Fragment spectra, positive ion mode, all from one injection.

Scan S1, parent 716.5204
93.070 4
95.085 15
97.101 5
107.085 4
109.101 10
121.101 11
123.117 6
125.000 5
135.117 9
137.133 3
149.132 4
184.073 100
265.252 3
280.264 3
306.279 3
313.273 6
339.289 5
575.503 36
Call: The ion is C39H75NO8P+. Class: Glycerophospholipids. RT = 55.5 min.
Peaks: 575.503 = C37H67O4+ loss of C2H8NO4P | 339.289 = C21H39O3+ | 313.273 = C19H37O3+ | 184.073 = C5H15NO4P+ | 135.117 = C10H15+ | 125.000 = C2H6O4P+ | 123.117 = C9H15+ | 121.101 = C9H13+ | 109.101 = C8H13+ | 97.101 = C7H13+ | 95.085 = C7H11+

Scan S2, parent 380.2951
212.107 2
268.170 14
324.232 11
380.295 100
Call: C26H38NO+; most likely C26H37NO as [M+H]+. No structure assigned. RT = 27.7 min.
Peaks: 380.295 = precursor | 324.232 = C22H30NO+ loss of C4H8 | 268.170 = C18H22NO+ loss of C8H16 | 212.107 = C14H14NO+ loss of C12H24
Possible structures for C26H37NO [M+H]+ (probability): 2-phenyl-N-(2,4,6-tritert-butylphenyl)acetamide, CC(C)(C)c1cc(C(C)(C)C)c(NC(=O)Cc2ccccc2)c(C(C)(C)C)c1 22% | Cc1ccc(C(=O)Nc2c(C(C)(C)C)cc(C(C)(C)C)cc2C(C)(C)C)cc1 (in silico) 4% | something else 74%

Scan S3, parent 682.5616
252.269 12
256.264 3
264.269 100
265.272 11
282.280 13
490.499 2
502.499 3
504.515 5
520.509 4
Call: C40H76NO7+; most likely C40H77NO8 as [M+H-H2O]+. No structure assigned. Class: Sphingolipids. RT = 52.8 min.
Peaks: 520.509 = C34H66NO2+ loss of C6H10O5 | 504.515 = C34H66NO+ loss of C6H10O6 | 282.280 = C18H36NO+ | 264.269 = C18H34N+ | 252.269 = C17H34N+

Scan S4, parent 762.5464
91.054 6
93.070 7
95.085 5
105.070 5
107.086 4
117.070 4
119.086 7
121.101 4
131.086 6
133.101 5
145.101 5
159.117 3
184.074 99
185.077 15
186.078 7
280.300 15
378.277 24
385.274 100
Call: Lipid: PC O-36:7 (C44H76NO7P, [M+H]+). RT = 57.2 min.
Peaks: 385.274 = C25H37O3+ | 280.300 = C19H38N+ | 184.074 = C5H15NO4P+ | 145.101 = C11H13+ | 133.101 = C10H13+ | 131.086 = C10H11+ | 119.086 = C9H11+ | 107.086 = C8H11+ | 105.070 = C8H9+ | 95.085 = C7H11+ | 93.070 = C7H9+ | 91.054 = C7H7+

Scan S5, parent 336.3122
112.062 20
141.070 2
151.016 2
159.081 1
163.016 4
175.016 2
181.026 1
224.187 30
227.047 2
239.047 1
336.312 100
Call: C19H38N5+; most likely C19H37N5 as [M+H]+. No structure assigned. Class: Triazines. RT = 23.6 min.
Peaks: 336.312 = precursor | 224.187 = C11H22N5+ loss of C8H16 | 141.070 = C11H9+ loss of C8H29N5
Possible structures for C19H37N5 [M+H]+ (probability): CC(C)(C)CC(C)(C)Nc1ncnc(NC(C)(C)CC(C)(C)C)n1 39% | 2-N,4-N-bis(2-ethylhexyl)-1,3,5-triazine-2,4-diamine, CCCCC(CC)CNc1ncnc(NCC(CC)CCCC)n1 6% | CCC(C)(C)C(C)(C)Nc1ncnc(NC(C)(C)C(C)(C)CC)n1 5% | something else 50%

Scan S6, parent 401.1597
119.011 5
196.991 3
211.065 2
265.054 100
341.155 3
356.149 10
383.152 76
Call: Formula only (level 4): C20H21FN4O4, [M+H]+. RT = 5.9 min.
Peaks: 383.152 = C20H20FN4O3+ loss of H2O | 356.149 = C18H20N4O4+• | 265.054 = C16H8FNO2+•

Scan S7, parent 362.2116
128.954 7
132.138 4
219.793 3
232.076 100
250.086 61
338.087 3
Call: Octocrylene, CCCCC(CC)COC(=O)C(C#N)=C(c1ccccc1)c1ccccc1 or a close isomer (C24H27NO2, [M+H]+). Class: Benzene and substituted derivatives. RT = 20.8 min.
Peaks: 250.086 = C16H12NO2+ loss of C8H16 | 232.076 = C16H10NO+ loss of C8H18O
Possible structures for C24H27NO2 [M+H]+ (probability): Octocrylene, CCCCC(CC)COC(=O)C(C#N)=C(c1ccccc1)c1ccccc1 40% | octyl 2-cyano-3,3-diphenylprop-2-enoate, CCCCCCCCOC(=O)C(C#N)=C(c1ccccc1)c1ccccc1 6% | octan-2-yl 2-cyano-3,3-diphenylprop-2-enoate, CCCCCCC(C)OC(=O)C(C#N)=C(c1ccccc1)c1ccccc1 3% | something else 51%

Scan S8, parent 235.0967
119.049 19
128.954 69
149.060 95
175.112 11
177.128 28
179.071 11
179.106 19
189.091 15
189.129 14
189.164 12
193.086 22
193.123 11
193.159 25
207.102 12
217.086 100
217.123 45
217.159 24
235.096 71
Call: C13H15O4+; most likely C13H14O4 as [M+H]+. No structure assigned. RT = 5.8 min.
Peaks: 235.096 = precursor | 217.086 = C13H13O3+ loss of H2O | 207.102 = C12H15O3+ loss of CO | 193.086 = C11H13O3+ loss of C2H2O | 189.091 = C12H13O2+ loss of CH2O2 | 179.106 = C11H15O2+ loss of C2O2 | 179.071 = C10H11O3+ loss of C3H4O | 149.060 = C9H9O2+ loss of C4H6O2 | 119.049 = C8H7O+ loss of C5H8O3

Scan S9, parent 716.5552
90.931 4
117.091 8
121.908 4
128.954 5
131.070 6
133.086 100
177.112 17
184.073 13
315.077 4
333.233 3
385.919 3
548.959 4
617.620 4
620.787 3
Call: C36H78NO12+; most likely C36H74O12 as [M+NH4]+. No structure assigned. Class: Organooxygen compounds. RT = 21.9 min.
Peaks: 184.073 = C9H12O4+• | 177.112 = C8H17O4+ | 133.086 = C6H13O3+ | 131.070 = C6H11O3+ | 117.091 = C6H13O2+
Possible structures for C36H74O12 [M+NH4]+ (probability): CCCCCCCCCCCCCCOCCOCCOCCOCCOCCOCCOCCOCCOCCOCCOCCO 52% | something else 48%

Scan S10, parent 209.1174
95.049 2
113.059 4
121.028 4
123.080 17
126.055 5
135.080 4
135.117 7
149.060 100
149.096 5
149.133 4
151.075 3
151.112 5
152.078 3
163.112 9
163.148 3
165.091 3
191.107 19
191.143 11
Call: The ion is C12H17O3+. RT = 5.8 min.
Peaks: 191.107 = C12H15O2+ loss of H2O | 163.112 = C11H15O+ loss of CH2O2 | 151.112 = C10H15O+ loss of C2H2O2 | 149.096 = C10H13O+ loss of C2H4O2 | 149.060 = C9H9O2+ loss of C3H8O | 135.117 = C10H15+ loss of C2H2O3 | 135.080 = C9H11O+ loss of C3H6O2 | 123.080 = C8H11O+ loss of C4H6O2 | 113.059 = C6H9O2+ loss of C6H8O

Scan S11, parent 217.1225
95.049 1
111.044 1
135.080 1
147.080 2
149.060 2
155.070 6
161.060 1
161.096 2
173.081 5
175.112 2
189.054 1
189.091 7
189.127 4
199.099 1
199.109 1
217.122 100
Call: The ion is C14H17O2+. RT = 7.3 min.
Peaks: 217.122 = precursor | 189.127 = C13H17O+ loss of CO | 189.091 = C12H13O2+ loss of C2H4 | 175.112 = C12H15O+ loss of C2H2O | 161.096 = C11H13O+ loss of C3H4O | 161.060 = C10H9O2+ loss of C4H8 | 149.060 = C9H9O2+ loss of C5H8 | 147.080 = C10H11O+ loss of C4H6O | 135.080 = C9H11O+ loss of C5H6O | 111.044 = C6H7O2+ loss of C8H10 | 95.049 = C6H7O+ loss of C8H10O

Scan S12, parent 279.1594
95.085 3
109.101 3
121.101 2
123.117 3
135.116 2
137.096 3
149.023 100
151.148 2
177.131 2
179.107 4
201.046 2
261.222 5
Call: Formula C16H22O4, ion [M+H]+. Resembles Dibutyl phthalate (C(CC)COC(=O)c1ccccc1C(=O)OCCCC) but not peak for peak; possibly an isomer. Class: Benzenoids / Benzene and substituted derivatives. RT = 14.1 min.
Peaks: 149.023 = C8H5O3+ loss of C8H18O | 137.096 = C9H13O+ loss of C7H10O3 | 135.116 = C10H15+ loss of C6H8O4 | 123.117 = C9H15+ loss of C7H8O4 | 121.101 = C9H13+ loss of C7H10O4 | 109.101 = C8H13+ loss of C8H10O4 | 95.085 = C7H11+ loss of C9H12O4

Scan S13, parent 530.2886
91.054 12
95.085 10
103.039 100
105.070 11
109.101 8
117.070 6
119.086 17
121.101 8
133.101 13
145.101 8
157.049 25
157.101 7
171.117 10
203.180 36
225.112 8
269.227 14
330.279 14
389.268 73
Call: C26H45NO8P+; most likely C26H44NO8P as [M+H]+. No structure assigned. Class: Glycerophospholipids. RT = 17.6 min.
Peaks: 389.268 = C24H37O4+ loss of C2H8NO4P | 330.279 = C22H36NO+ | 269.227 = C20H29+ | 225.112 = C12H17O4+ | 203.180 = C15H23+ | 171.117 = C13H15+ | 157.101 = C12H13+ | 157.049 = C7H9O4+ | 145.101 = C11H13+ | 133.101 = C10H13+ | 121.101 = C9H13+ | 119.086 = C9H11+ | 117.070 = C9H9+ | 109.101 = C8H13+ | 105.070 = C8H9+ | 103.039 = C4H7O3+ | 95.085 = C7H11+ | 91.054 = C7H7+
Possible structures for C26H44NO8P [M+H]+ (probability): CCCCCC=CCC=CCC=CCC=CCCCC(=O)OCC(COP(=O)(O)OCCN)OC=O (in silico) 7% | CCCCCC=CCC=CCC=CCC=CCCCC(=O)OC(COC=O)COP(=O)(O)OCCN (in silico) 6% | something else 87%

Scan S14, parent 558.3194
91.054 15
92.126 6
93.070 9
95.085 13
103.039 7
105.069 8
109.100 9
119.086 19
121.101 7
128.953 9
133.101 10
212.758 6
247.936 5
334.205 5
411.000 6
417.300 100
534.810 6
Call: The ion is C28H49NO8P+. Class: Glycerophospholipids. RT = 21.5 min.
Peaks: 417.300 = C26H41O4+ loss of C2H8NO4P | 133.101 = C10H13+ | 121.101 = C9H13+ | 119.086 = C9H11+ | 109.100 = C8H13+ | 105.069 = C8H9+ | 103.039 = C4H7O3+ | 95.085 = C7H11+ | 93.070 = C7H9+ | 91.054 = C7H7+

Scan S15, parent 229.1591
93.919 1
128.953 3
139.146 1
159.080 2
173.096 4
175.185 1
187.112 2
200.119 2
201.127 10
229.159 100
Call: The ion is C16H21O+. RT = 13.0 min.
Peaks: 229.159 = precursor | 201.127 = C14H17O+ loss of C2H4 | 200.119 = C14H16O+• | 187.112 = C13H15O+ loss of C3H6 | 173.096 = C12H13O+ loss of C4H8 | 159.080 = C11H11O+ loss of C5H10

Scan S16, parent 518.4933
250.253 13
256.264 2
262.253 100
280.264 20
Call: The ion is C34H64NO2+. Class: Sphingolipids. RT = 53.6 min.
Peaks: 280.264 = C18H34NO+ | 262.253 = C18H32N+ | 250.253 = C17H32N+

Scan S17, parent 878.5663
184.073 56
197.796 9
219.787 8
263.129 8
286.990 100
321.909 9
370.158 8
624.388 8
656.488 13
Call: Level 3: PC 44:12 | C52H80NO8P | [M+H]+. Sum composition; the individual chains are not resolved. RT = 44.9 min.
Peaks: 263.129 = C15H19O4+ | 184.073 = C5H15NO4P+

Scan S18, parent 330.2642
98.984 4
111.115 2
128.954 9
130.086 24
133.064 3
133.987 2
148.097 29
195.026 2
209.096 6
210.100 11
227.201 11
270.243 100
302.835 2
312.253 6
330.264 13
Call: C18H36NO4+; most likely C18H35NO4 as [M+H]+. No structure assigned. Class: Fatty Acyls. RT = 12.3 min.
Peaks: 330.264 = precursor | 312.253 = C18H34NO3+ loss of H2O | 270.243 = C16H32NO2+ loss of C2H4O2 | 227.201 = C14H27O2+ loss of C4H9NO2 | 148.097 = C6H14NO3+ loss of C12H22O | 130.086 = C6H12NO2+
Possible structures for C18H35NO4 [M+H]+ (probability): 2-[dodecanoyl(2-hydroxyethyl)amino]ethyl acetate, CCCCCCCCCCCC(=O)N(CCO)CCOC(C)=O 20% | CCCCCCCCCCCCNC(C(=O)O)C(C)OC(C)=O 4% | something else 76%

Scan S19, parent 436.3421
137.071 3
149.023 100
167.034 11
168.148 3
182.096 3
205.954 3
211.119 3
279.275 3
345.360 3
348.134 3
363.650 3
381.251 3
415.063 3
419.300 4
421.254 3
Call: The ion is C26H46NO4+. Class: Benzene and substituted derivatives. RT = 32.9 min.
Peaks: 167.034 = C8H7O4+ | 149.023 = C8H5O3+
Possible structures for C26H42O4 [M+NH4]+ (probability): Dinonyl phthalate, CCCCCCCCCOC(=O)c1ccccc1C(=O)OCCCCCCCCC 11% | 2-octadecoxycarbonylbenzoic acid, CCCCCCCCCCCCCCCCCCOC(=O)c1ccccc1C(=O)O 8% | 2-(16-methylheptadecan-7-yloxycarbonyl)benzoic acid, CCCCCCC(CCCCCCCCC(C)C)OC(=O)c1ccccc1C(=O)O 6% | 2-(16-methylheptadecan-5-yloxycarbonyl)benzoic acid, CCCCC(CCCCCCCCCCC(C)C)OC(=O)c1ccccc1C(=O)O 4% | 2-octadecan-5-yloxycarbonylbenzoic acid, CCCCCCCCCCCCCC(CCCC)OC(=O)c1ccccc1C(=O)O 4% | something else 67%

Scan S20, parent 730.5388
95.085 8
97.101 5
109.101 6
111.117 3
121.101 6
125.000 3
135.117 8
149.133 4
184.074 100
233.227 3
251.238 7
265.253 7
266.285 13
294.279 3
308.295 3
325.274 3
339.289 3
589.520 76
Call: The ion is C40H77NO8P+. Class: Glycerophospholipids. RT = 56.1 min.
Peaks: 589.520 = C38H69O4+ loss of C2H8NO4P | 266.285 = C18H36N+ | 265.253 = C18H33O+ | 251.238 = C17H31O+ | 184.074 = C5H15NO4P+ | 135.117 = C10H15+ | 121.101 = C9H13+ | 109.101 = C8H13+ | 97.101 = C7H13+ | 95.085 = C7H11+

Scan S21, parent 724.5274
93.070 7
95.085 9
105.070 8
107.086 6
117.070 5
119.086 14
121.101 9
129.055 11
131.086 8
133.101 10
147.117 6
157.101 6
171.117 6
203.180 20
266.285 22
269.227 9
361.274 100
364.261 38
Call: The ion is C41H75NO7P+. Class: Glycerophospholipids. RT = 56.1 min.
Peaks: 364.261 = C18H39NO4P+ | 361.274 = C23H37O3+ | 269.227 = C20H29+ | 266.285 = C18H36N+ | 203.180 = C15H23+ | 171.117 = C13H15+ | 157.101 = C12H13+ | 147.117 = C11H15+ | 133.101 = C10H13+ | 131.086 = C10H11+ | 129.055 = C6H9O3+ | 121.101 = C9H13+ | 119.086 = C9H11+ | 117.070 = C9H9+ | 107.086 = C8H11+ | 105.070 = C8H9+ | 95.085 = C7H11+ | 93.070 = C7H9+

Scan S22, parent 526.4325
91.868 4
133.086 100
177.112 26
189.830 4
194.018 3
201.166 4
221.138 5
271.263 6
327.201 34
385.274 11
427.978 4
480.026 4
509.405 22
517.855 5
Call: C27H60NO8+; most likely C27H56O8 as [M+NH4]+. No structure assigned. Class: Organooxygen compounds. RT = 18.0 min.
Peaks: 509.405 = C27H57O8+ loss of NH3 | 327.201 = C14H31O8+ loss of C13H29N | 271.263 = C17H35O2+
Possible structures for C27H56O8 [M+NH4]+ (probability): CCCCCCCCCCCCCOCCOCCOCCOCCOCCOCCOCCO 17% | CCCCCCCCCCCC(C)OCCOCCOCCOCCOCCOCCOCCO (in silico) 9% | something else 74%

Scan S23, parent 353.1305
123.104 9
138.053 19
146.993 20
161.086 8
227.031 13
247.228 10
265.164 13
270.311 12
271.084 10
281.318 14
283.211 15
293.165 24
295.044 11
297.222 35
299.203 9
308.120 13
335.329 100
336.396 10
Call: No annotation. RT = 15.6 min

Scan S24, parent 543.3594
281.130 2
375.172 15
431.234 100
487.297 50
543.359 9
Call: C33H52O4P+; most likely C33H51O4P as [M+H]+. No structure assigned. RT = 38.9 min.
Peaks: 543.359 = precursor | 487.297 = C29H44O4P+ loss of C4H8 | 431.234 = C25H36O4P+ loss of C8H16 | 375.172 = C21H28O4P+ loss of C12H24

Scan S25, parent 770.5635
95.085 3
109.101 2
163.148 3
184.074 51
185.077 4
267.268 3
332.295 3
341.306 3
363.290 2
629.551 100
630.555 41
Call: The ion is C43H81NO8P+. Class: Glycerophospholipids. RT = 58.6 min.
Peaks: 629.551 = C41H73O4+ loss of C2H8NO4P | 184.074 = C5H15NO4P+

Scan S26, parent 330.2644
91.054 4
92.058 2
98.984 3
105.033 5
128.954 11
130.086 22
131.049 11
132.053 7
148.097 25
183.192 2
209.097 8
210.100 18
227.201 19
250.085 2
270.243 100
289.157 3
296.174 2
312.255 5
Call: C18H36NO4+; most likely C18H35NO4 as [M+H]+. No structure assigned. Class: Fatty Acyls. RT = 13.3 min.
Peaks: 270.243 = C16H32NO2+ loss of C2H4O2 | 227.201 = C14H27O2+ loss of C4H9NO2 | 148.097 = C6H14NO3+ loss of C12H22O | 131.049 = C9H7O+ loss of C9H29NO3 | 130.086 = C6H12NO2+ | 105.033 = C7H5O+
Possible structures for C18H35NO4 [M+H]+ (probability): 2-[dodecanoyl(2-hydroxyethyl)amino]ethyl acetate, CCCCCCCCCCCC(=O)N(CCO)CCOC(C)=O 20% | CCCCCCCCCCCCNC(C(=O)O)C(C)OC(C)=O 4% | something else 76%

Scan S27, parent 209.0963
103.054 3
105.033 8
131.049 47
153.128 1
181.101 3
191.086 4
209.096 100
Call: Level 2: Chalcone | C15H12O | [M+H]+ | O=C(C=Cc1ccccc1)c1ccccc1. Class: Linear 1,3-diarylpropanoids. RT = 11.2 min.
Peaks: 209.096 = precursor | 191.086 = C15H11+ loss of H2O | 181.101 = C14H13+ loss of CO | 131.049 = C9H7O+ loss of C6H6 | 105.033 = C7H5O+ benzoyl | 103.054 = C8H7+ loss of C7H6O

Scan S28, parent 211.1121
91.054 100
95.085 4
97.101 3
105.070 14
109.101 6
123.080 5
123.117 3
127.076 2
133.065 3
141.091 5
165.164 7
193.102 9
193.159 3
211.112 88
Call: C15H15O+; most likely C15H14O as [M+H]+. No structure assigned. Class: Linear 1,3-diarylpropanoids. RT = 10.6 min.
Peaks: 211.112 = precursor | 193.102 = C15H13+ loss of H2O | 123.080 = C8H11O+ loss of C7H4 | 105.070 = C8H9+ loss of C7H6O | 91.054 = C7H7+ loss of C8H8O

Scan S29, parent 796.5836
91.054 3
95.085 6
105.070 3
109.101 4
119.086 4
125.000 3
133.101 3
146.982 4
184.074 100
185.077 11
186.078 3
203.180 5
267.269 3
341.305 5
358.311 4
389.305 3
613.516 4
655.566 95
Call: The ion is C45H83NO8P+. Class: Glycerophospholipids. RT = 59.5 min.
Peaks: 655.566 = C43H75O4+ loss of C2H8NO4P | 613.516 = C40H69O4+ loss of C5H14NO4P | 358.311 = C24H40NO+ | 341.305 = C21H41O3+ | 203.180 = C15H23+ | 184.074 = C5H15NO4P+ | 95.085 = C7H11+

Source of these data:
Organism: Homo sapiens
MS platform: LTQ Orbitrap Velos
Sample metadata: material: primary lung fibroblasts; method: lipidomics LC-MS/MS, positive mode, HSS T3, LTQ Orbitrap Velos; time: 12 h; treatment: mock infection (no virus)
Study: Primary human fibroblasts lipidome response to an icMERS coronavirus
